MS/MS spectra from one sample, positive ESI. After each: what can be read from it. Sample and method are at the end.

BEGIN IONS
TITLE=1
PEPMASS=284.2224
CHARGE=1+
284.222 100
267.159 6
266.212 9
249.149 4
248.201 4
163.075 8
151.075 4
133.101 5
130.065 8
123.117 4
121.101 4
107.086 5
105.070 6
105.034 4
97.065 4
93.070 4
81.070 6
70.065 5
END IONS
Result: Ion C16H30NO3+, likely [M+H]+ of C16H29NO3; structure open. Confidence 0.82. Retention 164 s.
Assigned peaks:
- 284.222 C16H30NO3+ (precursor)
- 266.212 C16H28NO2+ (loss of H2O)
- 248.201 C16H26NO+ (loss of 2 H2O)
- 151.075 C9H11O2+
- 133.101 C10H13+
- 130.065 C9H8N+
- 123.117 C9H15+
- 121.101 C9H13+
- 107.086 C8H11+
- 105.070 C8H9+
- 105.034 C7H5O+
- 97.065 C6H9O+
- 93.070 C7H9+
- 81.070 C6H9+
- 70.065 C4H8N+

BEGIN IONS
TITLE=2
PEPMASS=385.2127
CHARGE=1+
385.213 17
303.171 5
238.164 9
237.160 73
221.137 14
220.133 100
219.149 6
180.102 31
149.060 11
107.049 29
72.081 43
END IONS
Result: Ion formula C22H29N2O4+; adduct and structure open. Confidence 0.98. Retention 172 s.
Assigned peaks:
- 385.213 C22H29N2O4+ (precursor)
- 303.171 C17H23N2O3+ (loss of C5H6O)
- 237.160 C13H21N2O2+
- 220.133 C13H18NO2+
- 219.149 C13H19N2O+
- 180.102 C10H14NO2+
- 149.060 C9H9O2+
- 107.049 C7H7O+
- 72.081 C4H10N+

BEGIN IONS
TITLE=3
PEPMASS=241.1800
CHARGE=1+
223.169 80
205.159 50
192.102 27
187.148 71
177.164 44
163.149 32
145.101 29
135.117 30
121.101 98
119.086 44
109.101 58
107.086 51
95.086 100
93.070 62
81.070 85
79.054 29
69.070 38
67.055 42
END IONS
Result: Ion formula C14H25O3+; adduct and structure open. Confidence 1.00. Retention 173 s.
Assigned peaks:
- 223.169 C14H23O2+ (loss of H2O)
- 205.159 C14H21O+ (loss of 2 H2O)
- 187.148 C14H19+ (loss of 3 H2O)
- 177.164 C13H21+ (loss of CH2O2 + H2O)
- 163.149 C12H19+ (loss of C2H6O3)
- 145.101 C11H13+ (loss of C3H12O3)
- 135.117 C10H15+
- 121.101 C9H13+
- 119.086 C9H11+
- 109.101 C8H13+
- 107.086 C8H11+
- 95.086 C7H11+
- 93.070 C7H9+
- 81.070 C6H9+
- 79.054 C6H7+
- 69.070 C5H9+
- 67.055 C5H7+

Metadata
Sample origin: Mus musculus
Mass spectrometer: Q Exactive
Preparation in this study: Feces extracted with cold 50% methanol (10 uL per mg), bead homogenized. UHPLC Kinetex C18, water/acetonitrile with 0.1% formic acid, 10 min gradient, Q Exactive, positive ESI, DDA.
Method: C18 positive mode DDA Q Exactive
Material: feces
Dataset: Maternal Infant Mouse Antibiotics
Tags: antibiotics, milk
